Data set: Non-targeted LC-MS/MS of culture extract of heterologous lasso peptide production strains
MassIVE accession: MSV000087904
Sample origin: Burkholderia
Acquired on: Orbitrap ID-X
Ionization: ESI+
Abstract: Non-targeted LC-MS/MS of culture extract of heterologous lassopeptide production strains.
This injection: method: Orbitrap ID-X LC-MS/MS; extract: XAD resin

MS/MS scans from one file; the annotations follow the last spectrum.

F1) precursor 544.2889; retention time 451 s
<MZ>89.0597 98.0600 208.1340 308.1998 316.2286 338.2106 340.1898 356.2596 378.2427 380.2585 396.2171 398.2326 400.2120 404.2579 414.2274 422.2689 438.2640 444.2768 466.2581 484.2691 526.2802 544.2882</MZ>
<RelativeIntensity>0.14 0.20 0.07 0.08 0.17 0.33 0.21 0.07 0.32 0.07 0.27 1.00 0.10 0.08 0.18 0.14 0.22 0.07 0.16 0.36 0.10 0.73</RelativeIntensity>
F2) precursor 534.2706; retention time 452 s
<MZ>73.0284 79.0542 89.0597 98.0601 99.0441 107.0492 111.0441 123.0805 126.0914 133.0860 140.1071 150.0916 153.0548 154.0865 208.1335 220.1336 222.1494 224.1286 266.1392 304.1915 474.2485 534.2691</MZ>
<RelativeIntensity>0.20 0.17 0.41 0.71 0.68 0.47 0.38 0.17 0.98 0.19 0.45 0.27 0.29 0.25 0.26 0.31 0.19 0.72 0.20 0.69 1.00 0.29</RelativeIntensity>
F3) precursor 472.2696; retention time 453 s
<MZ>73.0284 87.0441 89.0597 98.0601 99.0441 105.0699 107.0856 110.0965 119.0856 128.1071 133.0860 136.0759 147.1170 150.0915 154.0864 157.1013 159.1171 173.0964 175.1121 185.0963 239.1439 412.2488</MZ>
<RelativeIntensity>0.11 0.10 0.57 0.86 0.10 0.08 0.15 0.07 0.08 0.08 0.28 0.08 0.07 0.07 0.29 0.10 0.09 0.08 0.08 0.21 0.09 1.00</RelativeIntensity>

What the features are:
F1 (544.2889): C28H43NNaO8+; most likely C28H43NO8 as [M+Na]+. No structure assigned.
Peaks:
  98.0600 C5H8NO+
  208.1340 C12H18NO2+
  316.2286 C20H30NO2+
  356.2596 C23H34NO2+ (loss of C5H9NaO6)
  378.2427 C25H32NO2+ (loss of C3H11NaO6)
  380.2585 C25H34NO2+ (loss of C3H9NaO6)
  398.2326 C24H32NO4+ (loss of C4H11NaO4)
  400.2120 C23H30NO5+ (loss of C5H13NaO3)
  414.2274 C24H32NO5+ (loss of C4H11NaO3)
  422.2689 C27H36NO3+ (loss of CH7NaO5)
  438.2640 C27H36NO4+ (loss of CH7NaO4)
  544.2882 precursor
F2 (534.2706): Composition C28H40NO9+; not identified further.
Peaks:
  73.0284 C3H5O2+
  79.0542 C6H7+
  89.0597 C4H9O2+
  98.0601 C5H8NO+
  99.0441 C5H7O2+
  107.0492 C7H7O+
  111.0441 C6H7O2+
  123.0805 C8H11O+
  126.0914 C7H12NO+
  140.1071 C8H14NO+
  150.0916 C9H12NO+
  153.0548 C8H9O3+
  154.0865 C8H12NO2+
  208.1335 C12H18NO2+
  220.1336 C13H18NO2+
  222.1494 C13H20NO2+
  224.1286 C12H18NO3+
  266.1392 C14H20NO4+
  304.1915 C18H26NO3+
  474.2485 C26H36NO7+ (loss of C2H4O2)
  534.2691 precursor
F3 (472.2696): Composition C27H38NO6+; not identified further.
Chance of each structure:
  9% CC(=O)OC(C)C=CC(=O)NC1CC(C)C(CC=C(C)C=CC2OC(C)(O)CC3(CO3)C2O)OC1C as [M+H-2H2O]+
  8% C=C1CC2(CO2)C(O)C(C=CC(C)=CCC2OC(C)C(NC(=O)C=CC(C)OC(C)=O)CC2C)O1 as [M+H-H2O]+
  83% something else
Peaks:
  73.0284 C3H5O2+
  87.0441 C4H7O2+
  98.0601 C5H8NO+
  99.0441 C5H7O2+
  105.0699 C8H9+
  107.0856 C8H11+
  110.0965 C7H12N+
  119.0856 C9H11+
  128.1071 C7H14NO+
  136.0759 C8H10NO+
  147.1170 C11H15+
  150.0915 C9H12NO+
  154.0864 C8H12NO2+
  157.1013 C12H13+
  159.1171 C12H15+
  173.0964 C12H13O+
  175.1121 C12H15O+
  185.0963 C13H13O+
  239.1439 C17H19O+
  412.2488 C25H34NO4+ (loss of C2H4O2)
